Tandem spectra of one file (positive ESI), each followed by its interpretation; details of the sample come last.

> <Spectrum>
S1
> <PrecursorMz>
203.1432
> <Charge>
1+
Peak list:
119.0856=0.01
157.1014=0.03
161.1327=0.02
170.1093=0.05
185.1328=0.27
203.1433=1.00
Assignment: Ion formula C14H19O+; adduct and structure open. Retention 18.4 min.
Peak assignments: 119.0856: C9H11+ (C5H8O lost) | 157.1014: C12H13+ (C2H6O lost) | 161.1327: C12H17+ (C2H2O lost) | 170.1093: C13H14+• | 185.1328: C14H17+ (H2O lost) | 203.1433: precursor

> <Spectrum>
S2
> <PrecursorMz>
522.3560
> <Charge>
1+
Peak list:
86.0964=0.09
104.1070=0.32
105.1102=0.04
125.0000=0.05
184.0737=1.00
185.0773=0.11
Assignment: Fragments are those of a lysophosphatidylcholine. Mass fits LPC 18:1, C26H52NO7P, as [M+H]+. Retention 18.5 min.
Peak assignments: 86.0964: C5H12N+ | 104.1070: C5H14NO+ | 125.0000: C2H6O4P+ | 184.0737: C5H15NO4P+

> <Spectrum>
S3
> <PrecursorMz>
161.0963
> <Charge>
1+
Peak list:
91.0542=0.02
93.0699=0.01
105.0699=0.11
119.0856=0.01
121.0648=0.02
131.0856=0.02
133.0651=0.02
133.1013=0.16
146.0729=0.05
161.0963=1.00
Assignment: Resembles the [M+H]+ spectrum of 4-Phenyl-3-buten-2-one (CC(=O)C=Cc1ccccc1, m/z 147.0804); the precursor differs by +CH2. So [M+H]+ of C11H12O. Probably one more CH2 (methylated form or homolog); the site is not known. The scaffold is a hypothesis. Retention 18.7 min.
Peak assignments: 91.0542: C7H7+ (C4H6O lost) | 93.0699: C7H9+ (C4H4O lost) | 105.0699: C8H9+ (C3H4O lost) | 119.0856: C9H11+ (C2H2O lost) | 121.0648: C8H9O+ (C3H4 lost) | 131.0856: C10H11+ (CH2O lost) | 133.1013: C10H13+ (CO lost) | 146.0729: C10H10O+• | 161.0963: precursor

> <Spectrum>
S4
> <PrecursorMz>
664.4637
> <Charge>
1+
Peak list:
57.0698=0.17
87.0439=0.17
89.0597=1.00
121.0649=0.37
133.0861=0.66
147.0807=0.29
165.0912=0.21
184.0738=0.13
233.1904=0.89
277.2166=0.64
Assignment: Ion C34H66NO11+, likely [M+NH4]+ of C34H62O11; structure open. Retention 18.7 min.
Candidates for C34H62O11 [M+NH4]+, with the chance of each: Oxtoxynol-10, CC(C)(C)CC(C)(C)c1ccc(OCCOCCOCCOCCOCCOCCOCCOCCOCCOCCO)cc1 (48%) | CCCCCCCCc1ccc(OCCOCCOCCOCCOCCOCCOCCOCCOCCOCCO)cc1 (10%) | not listed (42%)
Peak assignments: 57.0698: C4H9+ | 87.0439: C4H7O2+ | 89.0597: C4H9O2+ | 121.0649: C8H9O+ | 133.0861: C6H13O3+ | 147.0807: C10H11O+ | 165.0912: C10H13O2+ | 184.0738: C9H12O4+• | 233.1904: C16H25O+ | 277.2166: C18H29O2+

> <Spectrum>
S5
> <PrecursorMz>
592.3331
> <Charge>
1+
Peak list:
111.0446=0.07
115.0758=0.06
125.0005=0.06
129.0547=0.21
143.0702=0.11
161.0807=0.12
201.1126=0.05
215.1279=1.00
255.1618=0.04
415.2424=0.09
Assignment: Ion C28H50NO12+, likely [M+NH4]+ of C28H46O12; structure open. Retention 18.7 min.
Peak assignments: 111.0446: C6H7O2+ | 115.0758: C6H11O2+ | 129.0547: C6H9O3+ | 143.0702: C7H11O3+ | 161.0807: C7H13O4+ | 201.1126: C10H17O4+ | 215.1279: C11H19O4+

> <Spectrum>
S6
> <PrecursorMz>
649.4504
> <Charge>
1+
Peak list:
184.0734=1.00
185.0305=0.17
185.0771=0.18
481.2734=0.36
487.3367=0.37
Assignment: Unassigned. Retention 19.1 min.

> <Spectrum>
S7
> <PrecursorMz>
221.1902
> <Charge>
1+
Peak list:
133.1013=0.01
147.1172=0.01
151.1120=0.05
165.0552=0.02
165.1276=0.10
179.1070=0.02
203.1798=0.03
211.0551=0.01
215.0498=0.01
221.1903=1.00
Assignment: Ion C15H25O+, likely [M+H]+ of C15H24O; structure open. Retention 19.4 min.
Peak assignments: 133.1013: C10H13+ (C5H12O lost) | 147.1172: C11H15+ (C4H10O lost) | 151.1120: C10H15O+ (C5H10 lost) | 165.1276: C11H17O+ (C4H8 lost) | 203.1798: C15H23+ (H2O lost) | 221.1903: precursor

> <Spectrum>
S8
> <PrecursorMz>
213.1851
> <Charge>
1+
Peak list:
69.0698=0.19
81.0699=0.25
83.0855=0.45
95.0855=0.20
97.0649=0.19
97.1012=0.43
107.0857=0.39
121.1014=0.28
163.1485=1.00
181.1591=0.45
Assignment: Level 3: related to the [M+H-H2O]+ ion of 3-hydroxylauric acid, CCCCCCCCCC(O)CC(=O)O, with +CH2 (+14.0157 Da). Ion formula C13H25O2+. Suggests one more CH2 (methylated form or homolog). Retention 19.4 min.
Peak assignments: 81.0699: C6H9+ | 83.0855: C6H11+ | 95.0855: C7H11+ | 97.0649: C6H9O+ | 97.1012: C7H13+ | 107.0857: C8H11+ | 163.1485: C12H19+ (CH6O2 lost) | 181.1591: C12H21O+ (CH4O lost)

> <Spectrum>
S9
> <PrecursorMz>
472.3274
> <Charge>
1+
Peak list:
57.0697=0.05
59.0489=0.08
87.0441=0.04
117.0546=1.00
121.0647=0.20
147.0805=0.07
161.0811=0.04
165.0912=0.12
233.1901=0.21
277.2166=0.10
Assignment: Ion C25H46NO7+, likely [M+NH4]+ of C25H42O7; structure open. Retention 19.8 min.
Candidates for C25H42O7 [M+NH4]+, with the chance of each: COC(=O)COCCOCCOCCOCCOc1ccc(C(C)(C)CC(C)(C)C)cc1 (in silico) (21%) | CCCCCCCCc1ccc(OCCOCCOCCOCCOCC(=O)OC)cc1 (4%) | not listed (75%)
Peak assignments: 57.0697: C4H9+ | 59.0489: C3H7O+ | 117.0546: C5H9O3+ | 121.0647: C8H9O+ | 147.0805: C10H11O+ | 161.0811: C7H13O4+ | 165.0912: C10H13O2+ | 233.1901: C16H25O+ | 277.2166: C18H29O2+

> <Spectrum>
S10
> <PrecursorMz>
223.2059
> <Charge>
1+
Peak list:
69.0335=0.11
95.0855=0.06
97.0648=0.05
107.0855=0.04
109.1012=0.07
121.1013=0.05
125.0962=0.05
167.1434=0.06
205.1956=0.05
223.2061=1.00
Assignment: Ion C15H27O+, likely [M+H]+ of C15H26O; structure open. Retention 19.8 min.
Peak assignments: 69.0335: C4H5O+ | 95.0855: C7H11+ | 97.0648: C6H9O+ | 107.0855: C8H11+ | 109.1012: C8H13+ | 121.1013: C9H13+ | 125.0962: C8H13O+ (C7H14 lost) | 167.1434: C11H19O+ (C4H8 lost) | 205.1956: C15H25+ (H2O lost) | 223.2061: precursor

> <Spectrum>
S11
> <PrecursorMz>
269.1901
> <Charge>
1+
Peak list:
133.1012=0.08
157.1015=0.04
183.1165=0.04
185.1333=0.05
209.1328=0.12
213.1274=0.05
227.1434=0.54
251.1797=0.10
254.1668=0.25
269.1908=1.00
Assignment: Ion formula C19H25O+; adduct and structure open. Retention 19.8 min.
Candidates for C19H24O [M+H]+, with the chance of each: CC1=C2CCc3cc(C(C)C)ccc3C2(C)CCC1=O (30%) | not listed (70%)
Peak assignments: 133.1012: C10H13+ | 157.1015: C12H13+ | 183.1165: C14H15+ (C5H10O lost) | 185.1333: C14H17+ (C5H8O lost) | 209.1328: C16H17+ (C3H8O lost) | 213.1274: C15H17O+ (C4H8 lost) | 227.1434: C16H19O+ (C3H6 lost) | 251.1797: C19H23+ (H2O lost) | 254.1668: C18H22O+• | 269.1908: precursor

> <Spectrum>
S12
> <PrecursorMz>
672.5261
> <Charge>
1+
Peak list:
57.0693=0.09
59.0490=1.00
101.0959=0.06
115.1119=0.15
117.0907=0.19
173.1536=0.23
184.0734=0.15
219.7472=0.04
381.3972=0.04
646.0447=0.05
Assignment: Ion C34H74NO11+, likely [M+NH4]+ of C34H70O11; structure open. Class: Organooxygen compounds. Retention 20.1 min.
Candidates for C34H70O11 [M+NH4]+, with the chance of each: CCCCOC(C)COC(C)COC(C)COC(C)COC(C)COC(C)COC(C)COC(C)COC(C)COC(C)CO (20%) | CCCCOCC(C)OCC(C)OCC(C)OCC(C)OCC(C)OCC(C)OCC(C)OCC(C)OCC(C)OCC(C)O (in silico) (18%) | not listed (62%)
Peak assignments: 57.0693: C4H9+ | 59.0490: C3H7O+ | 101.0959: C6H13O+ | 115.1119: C7H15O+ | 117.0907: C6H13O2+ | 173.1536: C10H21O2+ | 184.0734: C9H12O4+•

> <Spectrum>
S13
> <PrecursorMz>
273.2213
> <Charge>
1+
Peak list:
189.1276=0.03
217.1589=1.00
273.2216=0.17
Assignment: Ion formula C19H29O+; adduct and structure open. Retention 20.2 min.
Peak assignments: 217.1589: C15H21O+ (C4H8 lost) | 273.2216: precursor

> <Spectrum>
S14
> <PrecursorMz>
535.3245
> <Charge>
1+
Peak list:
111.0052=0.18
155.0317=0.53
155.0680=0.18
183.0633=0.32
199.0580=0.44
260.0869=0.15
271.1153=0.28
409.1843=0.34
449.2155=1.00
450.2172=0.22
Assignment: Ion C28H48NaO8+, likely [M+Na]+ of C28H48O8; structure open. Class: Benzene and substituted derivatives. Retention 20.3 min.
Peak assignments: 111.0052: C3H4NaO3+ | 155.0317: C5H8NaO4+ | 155.0680: C6H12NaO3+ | 183.0633: C7H12NaO4+ | 199.0580: C7H12NaO5+ | 271.1153: C11H20NaO6+ | 409.1843: C19H30NaO8+ | 449.2155: C22H34NaO8+ (C6H14 lost)

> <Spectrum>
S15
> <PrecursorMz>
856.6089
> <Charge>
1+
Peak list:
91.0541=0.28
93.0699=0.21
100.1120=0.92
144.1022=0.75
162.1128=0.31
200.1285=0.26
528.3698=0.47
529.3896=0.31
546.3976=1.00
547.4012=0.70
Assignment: [M+H]+ of DGTS 44:12, C54H81NO7 (rule-based lipid annotation). Sum composition; the individual chains are not resolved. Retention 20.5 min.
Peak assignments: 91.0541: C7H7+ | 93.0699: C7H9+ | 100.1120: C6H14N+ | 144.1022: C7H14NO2+ | 162.1128: C7H16NO3+ | 200.1285: C10H18NO3+ | 528.3698: C32H50NO5+ | 529.3896: C33H53O5+ | 547.4012: C33H55O6+

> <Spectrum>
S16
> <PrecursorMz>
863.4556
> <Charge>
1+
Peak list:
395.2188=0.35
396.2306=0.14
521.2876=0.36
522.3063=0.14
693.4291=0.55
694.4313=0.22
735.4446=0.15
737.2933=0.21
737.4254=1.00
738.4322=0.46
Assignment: Ion C47H68NaO13+, likely [M+Na]+ of C47H68O13; structure open. This ion alone may not settle the call. Retention 21.0 min.
Peak assignments: 395.2188: C23H32NaO4+ | 396.2306: C25H32O4+• | 521.2876: C30H42NaO6+

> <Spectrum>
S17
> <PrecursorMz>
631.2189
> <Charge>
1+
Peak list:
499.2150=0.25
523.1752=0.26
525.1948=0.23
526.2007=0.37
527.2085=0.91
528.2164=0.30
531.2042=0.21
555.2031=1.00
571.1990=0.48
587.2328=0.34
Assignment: Ion C36H31N4O7+, likely [M+H]+ of C36H30N4O7; structure open. Class: Tetrapyrroles and derivatives. Retention 21.2 min.
Candidates for C36H30N4O7 [M+H]+, with the chance of each: C=CC1=C(C(=O)OC)c2cc3[nH]c(cc4nc(c5c6[nH]c(cc1n2)c(C)c6C(=O)C5C(=O)OC)C(C=CC(=O)O)=C4C)c(C)c3C=C (24%) | C=CC1=C(C(=O)OC)c2cc3[nH]c(cc4nc(c5c6[nH]c(cc1n2)c(C)c6C(=O)C5C(=O)O)C(C=CC(=O)OC)=C4C)c(C)c3C=C (in silico) (9%) | C=CC1=C(C)C2=CC3=NC(=C4C5=NC(=C(C)C5=C(O)C4C(=O)OC)C=c4[nH]c(c(CC(=O)O)c4C=C)=CC1=N2)C(C=CC(=O)O)=C3C (4%) | not listed (63%)
Peak assignments: 499.2150: C34H29NO3+• | 525.1948: C35H27NO4+• | 526.2007: C35H28NO4+ | 528.2164: C35H30NO4+ | 555.2031: C34H27N4O4+ (C2H4O3 lost) | 571.1990: C34H27N4O5+ (C2H4O2 lost)

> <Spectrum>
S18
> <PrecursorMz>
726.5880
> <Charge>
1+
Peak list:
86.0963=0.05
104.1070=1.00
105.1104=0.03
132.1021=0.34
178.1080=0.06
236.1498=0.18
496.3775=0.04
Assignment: Tentative composition C42H80NO8+. Retention 21.2 min.
Peak assignments: 86.0963: C5H12N+ | 104.1070: C5H14NO+ | 132.1021: C6H14NO2+ | 178.1080: C7H16NO4+ | 236.1498: C10H22NO5+

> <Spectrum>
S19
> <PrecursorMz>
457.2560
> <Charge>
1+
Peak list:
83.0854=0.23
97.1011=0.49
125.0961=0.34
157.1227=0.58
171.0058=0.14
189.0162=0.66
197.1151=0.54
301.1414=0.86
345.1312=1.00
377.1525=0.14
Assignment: Ion C25H38NaO6+, likely [M+Na]+ of C25H38O6; structure open. Class: Benzene and substituted derivatives. Retention 21.2 min.
Peak assignments: 83.0854: C6H11+ | 97.1011: C7H13+ | 125.0961: C8H13O+ | 157.1227: C9H17O2+ | 189.0162: C8H6NaO4+ | 197.1151: C9H18NaO3+ | 301.1414: C16H22NaO4+ | 345.1312: C17H22NaO6+

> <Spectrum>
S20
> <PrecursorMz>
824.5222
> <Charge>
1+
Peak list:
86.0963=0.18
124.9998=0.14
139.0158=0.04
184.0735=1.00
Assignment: Lipid: PC 40:11 (C48H74NO8P, [M+H]+). Retention 21.6 min.
Peak assignments: 86.0963: C5H12N+ | 124.9998: C2H6O4P+ | 139.0158: C3H8O4P+ | 184.0735: C5H15NO4P+

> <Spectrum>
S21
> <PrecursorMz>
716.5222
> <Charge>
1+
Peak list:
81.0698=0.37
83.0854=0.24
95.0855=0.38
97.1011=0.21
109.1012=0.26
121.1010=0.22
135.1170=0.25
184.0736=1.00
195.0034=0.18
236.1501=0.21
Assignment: Ion formula C39H75NO8P+; adduct and structure open. Class: Glycerophospholipids. Retention 21.6 min.
Peak assignments: 81.0698: C6H9+ | 83.0854: C6H11+ | 95.0855: C7H11+ | 97.1011: C7H13+ | 109.1012: C8H13+ | 121.1010: C9H13+ | 135.1170: C10H15+ | 184.0736: C5H15NO4P+ | 236.1501: C10H22NO5+

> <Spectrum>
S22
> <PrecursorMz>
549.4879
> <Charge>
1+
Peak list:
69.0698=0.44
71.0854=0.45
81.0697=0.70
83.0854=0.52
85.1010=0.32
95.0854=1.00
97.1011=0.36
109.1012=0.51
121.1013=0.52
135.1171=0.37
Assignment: Ion formula C35H65O4+; adduct and structure open. Class: Glycerolipids. Retention 21.6 min.
Peak assignments: 69.0698: C5H9+ | 71.0854: C5H11+ | 81.0697: C6H9+ | 83.0854: C6H11+ | 85.1010: C6H13+ | 95.0854: C7H11+ | 97.1011: C7H13+ | 109.1012: C8H13+ | 121.1013: C9H13+ | 135.1171: C10H15+

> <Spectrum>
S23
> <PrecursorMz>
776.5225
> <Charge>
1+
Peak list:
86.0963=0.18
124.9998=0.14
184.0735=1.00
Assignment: Fragments are those of a phosphatidylcholine. Mass fits PC 36:7, C44H74NO8P, as [M+H]+. Retention 21.7 min.
Peak assignments: 86.0963: C5H12N+ | 124.9998: C2H6O4P+ | 184.0735: C5H15NO4P+

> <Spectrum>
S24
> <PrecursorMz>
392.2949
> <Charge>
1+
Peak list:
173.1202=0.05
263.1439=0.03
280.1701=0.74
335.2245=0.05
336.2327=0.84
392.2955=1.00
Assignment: Ion C27H38NO+, likely [M+H]+ of C27H37NO; structure open. Retention 21.7 min.
Peak assignments: 280.1701: C19H22NO+ | 336.2327: C23H30NO+ (C4H8 lost) | 392.2955: precursor

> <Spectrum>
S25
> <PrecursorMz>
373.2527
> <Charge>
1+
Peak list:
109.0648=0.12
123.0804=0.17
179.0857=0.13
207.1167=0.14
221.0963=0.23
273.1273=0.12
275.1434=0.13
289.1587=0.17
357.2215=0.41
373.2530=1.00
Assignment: Precursor ion composition C27H33O+; no structure assigned. Retention 21.8 min.
Peak assignments: 109.0648: C7H9O+ | 123.0804: C8H11O+ | 179.0857: C14H11+ | 207.1167: C16H15+ | 221.0963: C16H13O+ | 273.1273: C20H17O+ | 275.1434: C20H19O+ (C7H14 lost) | 289.1587: C21H21O+ (C6H12 lost) | 357.2215: C26H29O+ (CH4 lost) | 373.2530: precursor

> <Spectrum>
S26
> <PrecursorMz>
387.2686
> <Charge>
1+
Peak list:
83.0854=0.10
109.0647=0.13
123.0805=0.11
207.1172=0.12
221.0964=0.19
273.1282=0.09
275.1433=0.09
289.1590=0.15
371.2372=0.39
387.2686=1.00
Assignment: Precursor ion composition C28H35O+; no structure assigned. Retention 22.1 min.
Peak assignments: 83.0854: C6H11+ | 109.0647: C7H9O+ | 123.0805: C8H11O+ | 207.1172: C16H15+ | 221.0964: C16H13O+ | 273.1282: C20H17O+ | 275.1433: C20H19O+ | 289.1590: C21H21O+ (C7H14 lost) | 371.2372: C27H31O+ (CH4 lost) | 387.2686: precursor

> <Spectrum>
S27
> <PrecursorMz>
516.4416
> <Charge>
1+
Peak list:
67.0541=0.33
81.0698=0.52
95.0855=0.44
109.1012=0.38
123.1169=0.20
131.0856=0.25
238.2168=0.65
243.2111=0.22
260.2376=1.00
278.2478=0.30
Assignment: Ion formula C33H58NO3+; adduct and structure open. Retention 22.2 min.
Peak assignments: 67.0541: C5H7+ | 81.0698: C6H9+ | 95.0855: C7H11+ | 109.1012: C8H13+ | 123.1169: C9H15+ | 131.0856: C10H11+ | 238.2168: C15H28NO+ | 243.2111: C18H27+ | 260.2376: C18H30N+ | 278.2478: C18H32NO+

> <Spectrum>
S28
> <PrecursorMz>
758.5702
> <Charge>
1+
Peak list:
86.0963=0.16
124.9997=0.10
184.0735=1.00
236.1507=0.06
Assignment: PC 34:2, C42H80NO8P, [M+H]+; phosphatidylcholine by its class-specific fragments. Sum composition; the individual chains are not resolved. Retention 22.4 min.
Peak assignments: 86.0963: C5H12N+ | 124.9997: C2H6O4P+ | 184.0735: C5H15NO4P+

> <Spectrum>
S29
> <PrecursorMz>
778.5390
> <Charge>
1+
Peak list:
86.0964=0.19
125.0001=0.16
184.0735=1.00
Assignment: Level 3: PC 36:6 | C44H76NO8P | [M+H]+. Retention 22.7 min.
Peak assignments: 86.0964: C5H12N+ | 125.0001: C2H6O4P+ | 184.0735: C5H15NO4P+

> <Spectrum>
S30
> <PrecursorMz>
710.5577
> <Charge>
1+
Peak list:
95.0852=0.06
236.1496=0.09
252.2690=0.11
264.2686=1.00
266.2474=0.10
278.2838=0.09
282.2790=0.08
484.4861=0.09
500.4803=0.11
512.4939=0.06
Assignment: Fragments are those of a hexosylceramide. Mass fits HexCer 18:1;O2/17:2, C41H75NO8, as [M+H]+. Double-bond positions are not determined. Retention 22.8 min.
Peak assignments: 95.0852: C7H11+ | 236.1496: C10H22NO5+ | 252.2690: C17H34N+ | 264.2686: C18H34N+ | 266.2474: C17H32NO+ | 278.2838: C19H36N+ | 282.2790: C18H36NO+

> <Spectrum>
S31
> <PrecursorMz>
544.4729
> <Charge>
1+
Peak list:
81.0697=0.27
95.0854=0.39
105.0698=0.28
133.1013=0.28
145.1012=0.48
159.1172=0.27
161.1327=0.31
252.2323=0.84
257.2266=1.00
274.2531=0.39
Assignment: Ion formula C35H62NO3+; adduct and structure open. Retention 23.1 min.
Peak assignments: 81.0697: C6H9+ | 95.0854: C7H11+ | 105.0698: C8H9+ | 133.1013: C10H13+ | 145.1012: C11H13+ | 159.1172: C12H15+ | 161.1327: C12H17+ | 252.2323: C16H30NO+ | 257.2266: C19H29+ | 274.2531: C19H32N+

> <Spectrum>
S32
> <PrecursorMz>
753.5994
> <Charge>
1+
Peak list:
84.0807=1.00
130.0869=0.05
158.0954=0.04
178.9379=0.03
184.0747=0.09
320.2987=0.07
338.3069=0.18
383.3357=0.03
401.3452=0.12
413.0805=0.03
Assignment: No confident match or formula. Retention 23.5 min.

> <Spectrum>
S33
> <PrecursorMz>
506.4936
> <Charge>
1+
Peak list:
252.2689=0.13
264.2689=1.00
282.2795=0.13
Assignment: [M+H-H2O]+ of Cer 18:1;O2/15:0, C33H65NO3 (rule-based lipid annotation). Retention 24.2 min.
Peak assignments: 252.2689: C17H34N+ | 264.2689: C18H34N+ | 282.2795: C18H36NO+

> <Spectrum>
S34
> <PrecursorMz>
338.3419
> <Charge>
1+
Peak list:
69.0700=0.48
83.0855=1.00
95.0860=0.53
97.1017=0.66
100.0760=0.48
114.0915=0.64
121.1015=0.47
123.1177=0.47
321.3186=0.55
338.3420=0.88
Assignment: Lipid FA 22:1 amide (C22H43NO, [M+H]+); chains and positions are not fixed. Retention 24.6 min.
Peak assignments: 69.0700: C5H9+ | 83.0855: C6H11+ | 95.0860: C7H11+ | 97.1017: C7H13+ | 100.0760: C5H10NO+ | 114.0915: C6H12NO+ | 121.1015: C9H13+ | 123.1177: C9H15+ | 338.3420: precursor

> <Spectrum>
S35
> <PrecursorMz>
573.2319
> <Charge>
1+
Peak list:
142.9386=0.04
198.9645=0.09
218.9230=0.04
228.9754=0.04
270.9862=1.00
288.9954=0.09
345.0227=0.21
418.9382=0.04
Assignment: No confident match or formula. Retention 24.8 min.

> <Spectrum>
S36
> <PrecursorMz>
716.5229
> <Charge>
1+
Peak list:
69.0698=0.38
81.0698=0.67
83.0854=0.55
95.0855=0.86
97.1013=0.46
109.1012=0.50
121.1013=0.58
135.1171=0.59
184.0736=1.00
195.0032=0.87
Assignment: Ion formula C39H75NO8P+; adduct and structure open. Class: Glycerophospholipids. Retention 24.8 min.
Peak assignments: 69.0698: C5H9+ | 81.0698: C6H9+ | 83.0854: C6H11+ | 95.0855: C7H11+ | 97.1013: C7H13+ | 109.1012: C8H13+ | 121.1013: C9H13+ | 135.1171: C10H15+ | 184.0736: C5H15NO4P+

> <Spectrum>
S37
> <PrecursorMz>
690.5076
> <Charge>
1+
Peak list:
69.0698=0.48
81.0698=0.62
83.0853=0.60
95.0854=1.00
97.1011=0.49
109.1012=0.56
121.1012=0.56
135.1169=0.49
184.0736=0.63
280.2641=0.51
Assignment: Ion formula C37H73NO8P+; adduct and structure open. Class: Glycerophospholipids. Retention 24.8 min.
Peak assignments: 69.0698: C5H9+ | 81.0698: C6H9+ | 83.0853: C6H11+ | 95.0854: C7H11+ | 97.1011: C7H13+ | 109.1012: C8H13+ | 121.1012: C9H13+ | 135.1169: C10H15+ | 184.0736: C5H15NO4P+ | 280.2641: C18H34NO+

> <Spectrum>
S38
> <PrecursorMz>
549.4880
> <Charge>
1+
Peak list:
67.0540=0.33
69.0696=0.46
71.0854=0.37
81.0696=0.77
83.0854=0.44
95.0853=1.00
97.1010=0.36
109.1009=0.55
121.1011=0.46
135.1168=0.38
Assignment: Ion formula C35H65O4+; adduct and structure open. Class: Glycerolipids. Retention 24.9 min.
Peak assignments: 67.0540: C5H7+ | 69.0696: C5H9+ | 71.0854: C5H11+ | 81.0696: C6H9+ | 83.0854: C6H11+ | 95.0853: C7H11+ | 97.1010: C7H13+ | 109.1009: C8H13+ | 121.1011: C9H13+ | 135.1168: C10H15+

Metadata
Source given for the study: environmental samples
Acquired on: Q Exactive
Preparation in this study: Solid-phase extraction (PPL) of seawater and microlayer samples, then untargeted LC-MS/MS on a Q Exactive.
Setting: seaspray mesocosm
Extract: solid-phase extraction (PPL)
Material: total organic matter
Project: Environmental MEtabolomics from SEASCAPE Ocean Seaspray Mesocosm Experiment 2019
